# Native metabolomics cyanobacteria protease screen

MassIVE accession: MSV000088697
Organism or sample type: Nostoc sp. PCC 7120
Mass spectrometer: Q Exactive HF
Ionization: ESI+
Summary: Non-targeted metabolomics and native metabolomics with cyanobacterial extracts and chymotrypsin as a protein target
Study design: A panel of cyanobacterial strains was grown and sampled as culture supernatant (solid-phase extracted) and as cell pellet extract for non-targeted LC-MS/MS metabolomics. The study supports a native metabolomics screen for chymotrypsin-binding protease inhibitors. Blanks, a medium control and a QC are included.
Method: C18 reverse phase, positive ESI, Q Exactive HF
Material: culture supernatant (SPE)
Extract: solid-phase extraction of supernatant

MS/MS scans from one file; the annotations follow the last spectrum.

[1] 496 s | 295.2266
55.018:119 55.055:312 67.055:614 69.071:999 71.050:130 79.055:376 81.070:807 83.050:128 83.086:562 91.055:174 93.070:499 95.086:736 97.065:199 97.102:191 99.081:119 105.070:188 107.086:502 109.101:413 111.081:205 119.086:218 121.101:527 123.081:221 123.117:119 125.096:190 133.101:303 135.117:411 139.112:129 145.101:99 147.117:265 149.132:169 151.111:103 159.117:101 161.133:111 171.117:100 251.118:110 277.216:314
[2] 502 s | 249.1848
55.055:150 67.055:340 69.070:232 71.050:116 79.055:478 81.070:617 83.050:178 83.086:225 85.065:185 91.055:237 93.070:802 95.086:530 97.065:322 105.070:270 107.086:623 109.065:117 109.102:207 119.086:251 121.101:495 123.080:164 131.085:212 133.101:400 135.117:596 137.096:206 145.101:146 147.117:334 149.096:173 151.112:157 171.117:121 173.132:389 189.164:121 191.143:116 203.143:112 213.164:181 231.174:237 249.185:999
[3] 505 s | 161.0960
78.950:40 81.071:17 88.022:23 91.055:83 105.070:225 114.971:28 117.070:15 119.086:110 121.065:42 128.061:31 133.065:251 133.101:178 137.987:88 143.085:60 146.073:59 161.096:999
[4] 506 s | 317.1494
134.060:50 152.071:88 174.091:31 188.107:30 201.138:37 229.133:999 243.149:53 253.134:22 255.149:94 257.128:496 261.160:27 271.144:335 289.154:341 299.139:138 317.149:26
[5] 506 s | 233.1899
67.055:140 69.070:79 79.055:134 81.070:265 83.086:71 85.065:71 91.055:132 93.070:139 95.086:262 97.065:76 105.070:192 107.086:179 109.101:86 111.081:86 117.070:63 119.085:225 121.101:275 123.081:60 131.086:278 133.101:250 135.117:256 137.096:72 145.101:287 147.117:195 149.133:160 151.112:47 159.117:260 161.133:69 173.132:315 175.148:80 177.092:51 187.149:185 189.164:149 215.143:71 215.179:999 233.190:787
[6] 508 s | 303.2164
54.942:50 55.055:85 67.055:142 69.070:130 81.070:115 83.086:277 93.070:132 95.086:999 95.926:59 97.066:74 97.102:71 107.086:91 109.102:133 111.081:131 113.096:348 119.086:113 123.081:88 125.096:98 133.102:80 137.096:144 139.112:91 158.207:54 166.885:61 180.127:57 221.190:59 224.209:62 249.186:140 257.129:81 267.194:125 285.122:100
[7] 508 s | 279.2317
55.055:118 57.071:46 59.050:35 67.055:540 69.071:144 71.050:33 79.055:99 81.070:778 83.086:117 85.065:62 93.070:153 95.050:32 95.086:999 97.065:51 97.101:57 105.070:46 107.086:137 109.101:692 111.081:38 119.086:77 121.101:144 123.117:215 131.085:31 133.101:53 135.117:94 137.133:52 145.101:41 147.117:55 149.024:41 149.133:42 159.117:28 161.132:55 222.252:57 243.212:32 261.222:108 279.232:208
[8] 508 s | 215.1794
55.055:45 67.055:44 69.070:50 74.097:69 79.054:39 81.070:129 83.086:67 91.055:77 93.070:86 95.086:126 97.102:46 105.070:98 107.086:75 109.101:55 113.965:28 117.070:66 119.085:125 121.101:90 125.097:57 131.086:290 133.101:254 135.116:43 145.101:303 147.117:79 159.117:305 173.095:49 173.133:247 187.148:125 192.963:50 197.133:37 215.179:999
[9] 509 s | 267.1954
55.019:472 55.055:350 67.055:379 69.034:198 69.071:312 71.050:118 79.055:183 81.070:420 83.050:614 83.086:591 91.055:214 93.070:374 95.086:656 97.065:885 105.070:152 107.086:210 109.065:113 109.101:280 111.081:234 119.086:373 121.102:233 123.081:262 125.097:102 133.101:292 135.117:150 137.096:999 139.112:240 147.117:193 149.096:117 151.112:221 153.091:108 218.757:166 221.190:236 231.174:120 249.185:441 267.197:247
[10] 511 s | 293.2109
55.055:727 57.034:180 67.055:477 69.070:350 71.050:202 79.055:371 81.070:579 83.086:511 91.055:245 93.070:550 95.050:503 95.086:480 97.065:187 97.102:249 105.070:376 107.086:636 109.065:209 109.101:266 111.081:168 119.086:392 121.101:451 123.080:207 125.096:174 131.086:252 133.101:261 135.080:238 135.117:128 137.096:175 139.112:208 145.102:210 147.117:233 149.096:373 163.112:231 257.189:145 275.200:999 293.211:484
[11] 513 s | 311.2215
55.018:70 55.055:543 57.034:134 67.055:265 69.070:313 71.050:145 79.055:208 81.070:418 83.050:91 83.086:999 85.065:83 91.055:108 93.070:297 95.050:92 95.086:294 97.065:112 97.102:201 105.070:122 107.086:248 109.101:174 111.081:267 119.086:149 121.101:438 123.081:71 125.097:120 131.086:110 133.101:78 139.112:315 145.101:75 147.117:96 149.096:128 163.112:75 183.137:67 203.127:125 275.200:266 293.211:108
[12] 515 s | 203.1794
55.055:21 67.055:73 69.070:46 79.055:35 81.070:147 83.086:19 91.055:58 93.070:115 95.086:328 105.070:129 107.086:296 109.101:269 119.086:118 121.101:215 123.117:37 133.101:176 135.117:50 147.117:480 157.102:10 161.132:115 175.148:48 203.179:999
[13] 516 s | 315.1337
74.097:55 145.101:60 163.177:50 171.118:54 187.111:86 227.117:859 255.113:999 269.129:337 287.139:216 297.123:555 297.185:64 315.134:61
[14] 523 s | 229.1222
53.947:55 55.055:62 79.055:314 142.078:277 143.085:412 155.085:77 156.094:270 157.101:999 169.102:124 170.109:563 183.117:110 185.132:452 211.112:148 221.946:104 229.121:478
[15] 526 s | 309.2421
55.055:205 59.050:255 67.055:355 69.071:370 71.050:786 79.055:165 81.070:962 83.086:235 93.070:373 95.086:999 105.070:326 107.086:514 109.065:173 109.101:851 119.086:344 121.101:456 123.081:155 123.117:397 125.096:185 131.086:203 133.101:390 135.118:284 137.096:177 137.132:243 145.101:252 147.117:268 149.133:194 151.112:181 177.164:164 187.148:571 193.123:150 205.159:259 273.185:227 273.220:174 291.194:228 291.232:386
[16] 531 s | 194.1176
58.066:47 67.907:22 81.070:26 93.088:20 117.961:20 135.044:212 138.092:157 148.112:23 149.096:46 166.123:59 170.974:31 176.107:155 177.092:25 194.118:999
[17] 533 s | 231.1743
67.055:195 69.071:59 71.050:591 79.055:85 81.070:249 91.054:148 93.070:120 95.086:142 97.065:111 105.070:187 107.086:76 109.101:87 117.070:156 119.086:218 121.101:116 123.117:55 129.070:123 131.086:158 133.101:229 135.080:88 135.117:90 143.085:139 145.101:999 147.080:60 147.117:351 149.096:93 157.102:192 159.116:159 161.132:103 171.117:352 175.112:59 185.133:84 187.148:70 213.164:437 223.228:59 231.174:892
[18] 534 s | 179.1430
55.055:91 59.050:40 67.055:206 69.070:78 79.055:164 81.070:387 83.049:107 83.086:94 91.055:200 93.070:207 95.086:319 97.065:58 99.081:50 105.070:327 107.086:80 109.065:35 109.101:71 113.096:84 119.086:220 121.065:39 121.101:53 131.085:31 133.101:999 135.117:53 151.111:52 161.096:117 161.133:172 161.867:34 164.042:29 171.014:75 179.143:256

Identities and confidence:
1 (295.2266): Ion formula C18H31O3+; adduct and structure open.
Peak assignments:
- m/z 277.216 C18H29O2+ (loss of H2O)
- m/z 161.133 C12H17+
- m/z 159.117 C12H15+
- m/z 149.132 C11H17+
- m/z 147.117 C11H15+
- m/z 145.101 C11H13+
- m/z 139.112 C9H15O+
- m/z 135.117 C10H15+
- m/z 133.101 C10H13+
- m/z 125.096 C8H13O+
- m/z 123.117 C9H15+
- m/z 123.081 C8H11O+
- m/z 121.101 C9H13+
- m/z 119.086 C9H11+
- m/z 111.081 C7H11O+
- m/z 109.101 C8H13+
- m/z 107.086 C8H11+
- m/z 105.070 C8H9+
- m/z 99.081 C6H11O+
- m/z 97.102 C7H13+
- m/z 97.065 C6H9O+
- m/z 95.086 C7H11+
- m/z 93.070 C7H9+
- m/z 91.055 C7H7+
- m/z 83.086 C6H11+
- m/z 83.050 C5H7O+
- m/z 81.070 C6H9+
- m/z 79.055 C6H7+
- m/z 71.050 C4H7O+
- m/z 69.071 C5H9+
- m/z 67.055 C5H7+
- m/z 55.055 C4H7+
- m/z 55.018 C3H3O+
2 (249.1848): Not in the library, but it fragments like FA 18:4 offset by -28.0313 = -C2H4. Likely C16H24O2, observed as [M+H]+. Likely change: C2H4 fewer (chain two carbons shorter). The link is tentative.
Peak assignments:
- m/z 249.185 precursor
- m/z 231.174 C16H23O+ (loss of H2O)
- m/z 171.117 C13H15+ (loss of C3H10O2)
- m/z 151.112 C10H15O+ (loss of C6H10O)
- m/z 147.117 C11H15+
- m/z 145.101 C11H13+
- m/z 137.096 C9H13O+
- m/z 135.117 C10H15+
- m/z 133.101 C10H13+
- m/z 131.085 C10H11+
- m/z 123.080 C8H11O+
- m/z 121.101 C9H13+
- m/z 119.086 C9H11+
- m/z 109.102 C8H13+
- m/z 109.065 C7H9O+
- m/z 107.086 C8H11+
- m/z 105.070 C8H9+
- m/z 97.065 C6H9O+
- m/z 95.086 C7H11+
- m/z 93.070 C7H9+
- m/z 91.055 C7H7+
- m/z 83.086 C6H11+
- m/z 83.050 C5H7O+
- m/z 81.070 C6H9+
- m/z 79.055 C6H7+
- m/z 71.050 C4H7O+
- m/z 69.070 C5H9+
- m/z 67.055 C5H7+
- m/z 55.055 C4H7+
3 (161.0960): Ion formula C11H13O+; adduct and structure open.
Peak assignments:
- m/z 161.096 precursor
- m/z 146.073 C10H10O+•
- m/z 143.085 C11H11+ (loss of H2O)
- m/z 133.101 C10H13+ (loss of CO)
- m/z 133.065 C9H9O+ (loss of C2H4)
- m/z 128.061 C10H8+•
- m/z 121.065 C8H9O+ (loss of C3H4)
- m/z 119.086 C9H11+ (loss of C2H2O)
- m/z 117.070 C9H9+ (loss of C2H4O)
- m/z 105.070 C8H9+ (loss of C3H4O)
- m/z 91.055 C7H7+ (loss of C4H6O)
- m/z 81.071 C6H9+ (loss of C5H4O)
4 (317.1494): Ion C17H21N2O4+, likely [M+H]+ of C17H20N2O4; structure open. Class: Tetrapyrroles and derivatives. (p = 0.86).
Peak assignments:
- m/z 317.149 precursor
- m/z 299.139 C17H19N2O3+ (loss of H2O)
- m/z 289.154 C16H21N2O3+ (loss of CO)
- m/z 271.144 C16H19N2O2+ (loss of CH2O2)
- m/z 257.128 C15H17N2O2+ (loss of C2H4O2)
- m/z 255.149 C16H19N2O+ (loss of CH2O3)
- m/z 243.149 C15H19N2O+ (loss of C2H2O3)
- m/z 229.133 C14H17N2O+ (loss of C3H4O3)
- m/z 152.071 C8H10NO2+
- m/z 134.060 C8H8NO+
Structure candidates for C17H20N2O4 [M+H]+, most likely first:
- CCC1=C(C)C(=O)NC1=Cc1[nH]c(C=O)c(CCC(=O)O)c1C (in silico): 0.11
- CCC1=C(C)C(=Cc2[nH]c(C=O)c(CCC(=O)O)c2C)NC1=O (in silico): 0.05
- something else: 0.84
5 (233.1899): Ion formula C16H25O+; adduct and structure open.
Peak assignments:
- m/z 233.190 precursor
- m/z 215.179 C16H23+ (loss of H2O)
- m/z 189.164 C14H21+ (loss of C2H4O)
- m/z 187.149 C14H19+ (loss of C2H6O)
- m/z 175.148 C13H19+ (loss of C3H6O)
- m/z 173.132 C13H17+ (loss of C3H8O)
- m/z 161.133 C12H17+ (loss of C4H8O)
- m/z 159.117 C12H15+ (loss of C4H10O)
- m/z 151.112 C10H15O+ (loss of C6H10)
- m/z 149.133 C11H17+ (loss of C5H8O)
- m/z 147.117 C11H15+ (loss of C5H10O)
- m/z 145.101 C11H13+ (loss of C5H12O)
- m/z 137.096 C9H13O+ (loss of C7H12)
- m/z 135.117 C10H15+ (loss of C6H10O)
- m/z 133.101 C10H13+
- m/z 131.086 C10H11+
- m/z 123.081 C8H11O+
- m/z 121.101 C9H13+
- m/z 119.085 C9H11+
- m/z 117.070 C9H9+
- m/z 111.081 C7H11O+
- m/z 109.101 C8H13+
- m/z 107.086 C8H11+
- m/z 105.070 C8H9+
- m/z 97.065 C6H9O+
- m/z 95.086 C7H11+
- m/z 93.070 C7H9+
- m/z 91.055 C7H7+
- m/z 85.065 C5H9O+
- m/z 83.086 C6H11+
- m/z 81.070 C6H9+
- m/z 79.055 C6H7+
- m/z 69.070 C5H9+
- m/z 67.055 C5H7+
6 (303.2164): Ion formula C16H31O5+; adduct and structure open.
Peak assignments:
- m/z 249.186 C16H25O2+ (loss of 3 H2O)
- m/z 221.190 C15H25O+ (loss of CH6O4)
- m/z 139.112 C9H15O+
- m/z 137.096 C9H13O+
- m/z 133.102 C10H13+
- m/z 125.096 C8H13O+
- m/z 123.081 C8H11O+
- m/z 119.086 C9H11+
- m/z 113.096 C7H13O+
- m/z 111.081 C7H11O+
- m/z 109.102 C8H13+
- m/z 107.086 C8H11+
- m/z 97.102 C7H13+
- m/z 97.066 C6H9O+
- m/z 95.086 C7H11+
- m/z 93.070 C7H9+
- m/z 83.086 C6H11+
- m/z 81.070 C6H9+
- m/z 69.070 C5H9+
- m/z 67.055 C5H7+
- m/z 55.055 C4H7+
7 (279.2317): Ion formula C18H31O2+; adduct and structure open. Class: Fatty Acyls.
Peak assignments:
- m/z 279.232 precursor
- m/z 261.222 C18H29O+ (loss of H2O)
- m/z 161.132 C12H17+
- m/z 149.133 C11H17+
- m/z 147.117 C11H15+
- m/z 145.101 C11H13+
- m/z 137.133 C10H17+
- m/z 135.117 C10H15+
- m/z 133.101 C10H13+
- m/z 123.117 C9H15+
- m/z 121.101 C9H13+
- m/z 119.086 C9H11+
- m/z 109.101 C8H13+
- m/z 107.086 C8H11+
- m/z 105.070 C8H9+
- m/z 97.101 C7H13+
- m/z 97.065 C6H9O+
- m/z 95.086 C7H11+
- m/z 93.070 C7H9+
- m/z 85.065 C5H9O+
- m/z 83.086 C6H11+
- m/z 81.070 C6H9+
- m/z 79.055 C6H7+
- m/z 69.071 C5H9+
- m/z 67.055 C5H7+
- m/z 57.071 C4H9+
- m/z 55.055 C4H7+
8 (215.1794): Ion formula C16H23+; adduct and structure open.
Peak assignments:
- m/z 215.179 precursor
- m/z 187.148 C14H19+ (loss of C2H4)
- m/z 173.133 C13H17+ (loss of C3H6)
- m/z 159.117 C12H15+ (loss of C4H8)
- m/z 147.117 C11H15+ (loss of C5H8)
- m/z 145.101 C11H13+ (loss of C5H10)
- m/z 135.116 C10H15+ (loss of C6H8)
- m/z 133.101 C10H13+ (loss of C6H10)
- m/z 131.086 C10H11+ (loss of C6H12)
- m/z 121.101 C9H13+ (loss of C7H10)
- m/z 119.085 C9H11+ (loss of C7H12)
- m/z 117.070 C9H9+ (loss of C7H14)
- m/z 109.101 C8H13+
- m/z 107.086 C8H11+
- m/z 105.070 C8H9+
- m/z 97.102 C7H13+
- m/z 95.086 C7H11+
- m/z 93.070 C7H9+
- m/z 91.055 C7H7+
- m/z 83.086 C6H11+
- m/z 81.070 C6H9+
- m/z 79.054 C6H7+
- m/z 69.070 C5H9+
- m/z 67.055 C5H7+
- m/z 55.055 C4H7+
9 (267.1954): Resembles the [M+H-H2O]+ spectrum of FA 18:3;O2 (m/z 293.2111); the precursor differs by -C2H2. Ion formula C16H27O3+. The formula is firmer than the structure.
Peak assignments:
- m/z 267.197 precursor
- m/z 249.185 C16H25O2+ (loss of H2O)
- m/z 153.091 C9H13O2+
- m/z 151.112 C10H15O+
- m/z 149.096 C10H13O+
- m/z 147.117 C11H15+
- m/z 139.112 C9H15O+
- m/z 137.096 C9H13O+
- m/z 135.117 C10H15+
- m/z 133.101 C10H13+
- m/z 125.097 C8H13O+
- m/z 123.081 C8H11O+
- m/z 121.102 C9H13+
- m/z 119.086 C9H11+
- m/z 111.081 C7H11O+
- m/z 109.101 C8H13+
- m/z 109.065 C7H9O+
- m/z 107.086 C8H11+
- m/z 105.070 C8H9+
- m/z 97.065 C6H9O+
- m/z 95.086 C7H11+
- m/z 93.070 C7H9+
- m/z 91.055 C7H7+
- m/z 83.086 C6H11+
- m/z 83.050 C5H7O+
- m/z 81.070 C6H9+
- m/z 79.055 C6H7+
- m/z 71.050 C4H7O+
- m/z 69.071 C5H9+
- m/z 69.034 C4H5O+
- m/z 67.055 C5H7+
- m/z 55.055 C4H7+
- m/z 55.019 C3H3O+
10 (293.2109): Ion formula C18H29O3+; adduct and structure open. (p = 1.00).
Peak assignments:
- m/z 293.211 precursor
- m/z 275.200 C18H27O2+ (loss of H2O)
- m/z 163.112 C11H15O+
- m/z 149.096 C10H13O+
- m/z 147.117 C11H15+
- m/z 145.102 C11H13+
- m/z 139.112 C9H15O+
- m/z 137.096 C9H13O+
- m/z 135.117 C10H15+
- m/z 135.080 C9H11O+
- m/z 133.101 C10H13+
- m/z 131.086 C10H11+
- m/z 125.096 C8H13O+
- m/z 123.080 C8H11O+
- m/z 121.101 C9H13+
- m/z 119.086 C9H11+
- m/z 111.081 C7H11O+
- m/z 109.101 C8H13+
- m/z 109.065 C7H9O+
- m/z 107.086 C8H11+
- m/z 105.070 C8H9+
- m/z 97.102 C7H13+
- m/z 97.065 C6H9O+
- m/z 95.086 C7H11+
- m/z 95.050 C6H7O+
- m/z 93.070 C7H9+
- m/z 91.055 C7H7+
- m/z 83.086 C6H11+
- m/z 81.070 C6H9+
- m/z 79.055 C6H7+
- m/z 71.050 C4H7O+
- m/z 69.070 C5H9+
- m/z 67.055 C5H7+
- m/z 57.034 C3H5O+
- m/z 55.055 C4H7+
11 (311.2215): Ion formula C18H31O4+; adduct and structure open.
Peak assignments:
- m/z 183.137 C11H19O2+
- m/z 163.112 C11H15O+
- m/z 149.096 C10H13O+
- m/z 147.117 C11H15+
- m/z 145.101 C11H13+
- m/z 139.112 C9H15O+
- m/z 133.101 C10H13+
- m/z 131.086 C10H11+
- m/z 125.097 C8H13O+
- m/z 123.081 C8H11O+
- m/z 121.101 C9H13+
- m/z 119.086 C9H11+
- m/z 111.081 C7H11O+
- m/z 109.101 C8H13+
- m/z 107.086 C8H11+
- m/z 105.070 C8H9+
- m/z 97.102 C7H13+
- m/z 97.065 C6H9O+
- m/z 95.086 C7H11+
- m/z 95.050 C6H7O+
- m/z 93.070 C7H9+
- m/z 91.055 C7H7+
- m/z 85.065 C5H9O+
- m/z 83.086 C6H11+
- m/z 83.050 C5H7O+
- m/z 81.070 C6H9+
- m/z 79.055 C6H7+
- m/z 71.050 C4H7O+
- m/z 69.070 C5H9+
- m/z 67.055 C5H7+
- m/z 57.034 C3H5O+
- m/z 55.055 C4H7+
- m/z 55.018 C3H3O+
12 (203.1794): Ion formula C15H23+; adduct and structure open.
Peak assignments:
- m/z 203.179 precursor
- m/z 175.148 C13H19+ (loss of C2H4)
- m/z 161.132 C12H17+ (loss of C3H6)
- m/z 147.117 C11H15+ (loss of C4H8)
- m/z 135.117 C10H15+ (loss of C5H8)
- m/z 133.101 C10H13+ (loss of C5H10)
- m/z 123.117 C9H15+ (loss of C6H8)
- m/z 121.101 C9H13+ (loss of C6H10)
- m/z 119.086 C9H11+ (loss of C6H12)
- m/z 109.101 C8H13+ (loss of C7H10)
- m/z 107.086 C8H11+ (loss of C7H12)
- m/z 105.070 C8H9+ (loss of C7H14)
- m/z 95.086 C7H11+
- m/z 93.070 C7H9+
- m/z 91.055 C7H7+
- m/z 81.070 C6H9+
- m/z 79.055 C6H7+
- m/z 69.070 C5H9+
- m/z 67.055 C5H7+
- m/z 55.055 C4H7+
13 (315.1337): Ion C17H19N2O4+, likely [M+H]+ of C17H18N2O4; structure open.
Peak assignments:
- m/z 315.134 precursor
- m/z 297.123 C17H17N2O3+ (loss of H2O)
- m/z 269.129 C16H17N2O2+ (loss of CH2O2)
- m/z 255.113 C15H15N2O2+ (loss of C2H4O2)
- m/z 171.118 C13H15+
- m/z 145.101 C11H13+
- m/z 74.097 C4H12N+
14 (229.1222): Ion formula C15H17O2+; adduct and structure open. (p = 1.00).
Peak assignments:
- m/z 229.121 precursor
- m/z 211.112 C15H15O+ (loss of H2O)
- m/z 185.132 C14H17+ (loss of CO2)
- m/z 183.117 C14H15+ (loss of CH2O2)
- m/z 170.109 C13H14+•
- m/z 169.102 C13H13+ (loss of C2H4O2)
- m/z 157.101 C12H13+ (loss of C3H4O2)
- m/z 156.094 C12H12+•
- m/z 155.085 C12H11+ (loss of C3H6O2)
- m/z 143.085 C11H11+ (loss of C4H6O2)
- m/z 142.078 C11H10+•
- m/z 79.055 C6H7+
- m/z 55.055 C4H7+
15 (309.2421): Ion formula C19H33O3+; adduct and structure open. (p = 1.00).
Peak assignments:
- m/z 291.232 C19H31O2+ (loss of H2O)
- m/z 205.159 C14H21O+
- m/z 193.123 C12H17O2+
- m/z 177.164 C13H21+
- m/z 151.112 C10H15O+
- m/z 149.133 C11H17+
- m/z 147.117 C11H15+
- m/z 145.101 C11H13+
- m/z 137.132 C10H17+
- m/z 137.096 C9H13O+
- m/z 135.118 C10H15+
- m/z 133.101 C10H13+
- m/z 131.086 C10H11+
- m/z 125.096 C8H13O+
- m/z 123.117 C9H15+
- m/z 123.081 C8H11O+
- m/z 121.101 C9H13+
- m/z 119.086 C9H11+
- m/z 109.101 C8H13+
- m/z 109.065 C7H9O+
- m/z 107.086 C8H11+
- m/z 105.070 C8H9+
- m/z 95.086 C7H11+
- m/z 93.070 C7H9+
- m/z 83.086 C6H11+
- m/z 81.070 C6H9+
- m/z 79.055 C6H7+
- m/z 71.050 C4H7O+
- m/z 69.071 C5H9+
- m/z 67.055 C5H7+
- m/z 59.050 C3H7O+
- m/z 55.055 C4H7+
16 (194.1176): Ion C11H16NO2+, likely [M+H]+ of C11H15NO2; structure open. (p = 0.89).
Peak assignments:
- m/z 194.118 precursor
- m/z 177.092 C11H13O2+ (loss of NH3)
- m/z 176.107 C11H14NO+ (loss of H2O)
- m/z 166.123 C10H16NO+ (loss of CO)
- m/z 149.096 C10H13O+ (loss of CH3NO)
- m/z 148.112 C10H14N+ (loss of CH2O2)
- m/z 138.092 C8H12NO+ (loss of C3H4O)
- m/z 135.044 C8H7O2+ (loss of C3H9N)
- m/z 81.070 C6H9+
- m/z 58.066 C3H8N+
17 (231.1743): Ion formula C16H23O+; adduct and structure open. (p = 1.00).
Peak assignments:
- m/z 231.174 precursor
- m/z 213.164 C16H21+ (loss of H2O)
- m/z 185.133 C14H17+ (loss of C2H6O)
- m/z 175.112 C12H15O+ (loss of C4H8)
- m/z 171.117 C13H15+ (loss of C3H8O)
- m/z 161.132 C12H17+ (loss of C4H6O)
- m/z 159.116 C12H15+ (loss of C4H8O)
- m/z 157.102 C12H13+ (loss of C4H10O)
- m/z 149.096 C10H13O+ (loss of C6H10)
- m/z 147.117 C11H15+ (loss of C5H8O)
- m/z 147.080 C10H11O+ (loss of C6H12)
- m/z 145.101 C11H13+ (loss of C5H10O)
- m/z 143.085 C11H11+ (loss of C5H12O)
- m/z 135.117 C10H15+ (loss of C6H8O)
- m/z 135.080 C9H11O+ (loss of C7H12)
- m/z 133.101 C10H13+ (loss of C6H10O)
- m/z 131.086 C10H11+
- m/z 129.070 C10H9+
- m/z 123.117 C9H15+
- m/z 121.101 C9H13+
- m/z 119.086 C9H11+
- m/z 117.070 C9H9+
- m/z 109.101 C8H13+
- m/z 107.086 C8H11+
- m/z 105.070 C8H9+
- m/z 97.065 C6H9O+
- m/z 95.086 C7H11+
- m/z 93.070 C7H9+
- m/z 91.054 C7H7+
- m/z 81.070 C6H9+
- m/z 79.055 C6H7+
- m/z 71.050 C4H7O+
- m/z 69.071 C5H9+
- m/z 67.055 C5H7+
18 (179.1430): Ion formula C12H19O+; adduct and structure open. (p = 1.00).
Peak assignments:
- m/z 179.143 precursor
- m/z 161.133 C12H17+ (loss of H2O)
- m/z 151.111 C10H15O+ (loss of C2H4)
- m/z 135.117 C10H15+ (loss of C2H4O)
- m/z 133.101 C10H13+ (loss of C2H6O)
- m/z 121.101 C9H13+ (loss of C3H6O)
- m/z 119.086 C9H11+ (loss of C3H8O)
- m/z 113.096 C7H13O+ (loss of C5H6)
- m/z 109.101 C8H13+ (loss of C4H6O)
- m/z 107.086 C8H11+ (loss of C4H8O)
- m/z 105.070 C8H9+ (loss of C4H10O)
- m/z 99.081 C6H11O+ (loss of C6H8)
- m/z 97.065 C6H9O+ (loss of C6H10)
- m/z 95.086 C7H11+ (loss of C5H8O)
- m/z 93.070 C7H9+ (loss of C5H10O)
- m/z 91.055 C7H7+ (loss of C5H12O)
- m/z 83.086 C6H11+ (loss of C6H8O)
- m/z 83.049 C5H7O+ (loss of C7H12)
- m/z 81.070 C6H9+ (loss of C6H10O)
- m/z 79.055 C6H7+
- m/z 69.070 C5H9+
- m/z 67.055 C5H7+
- m/z 55.055 C4H7+
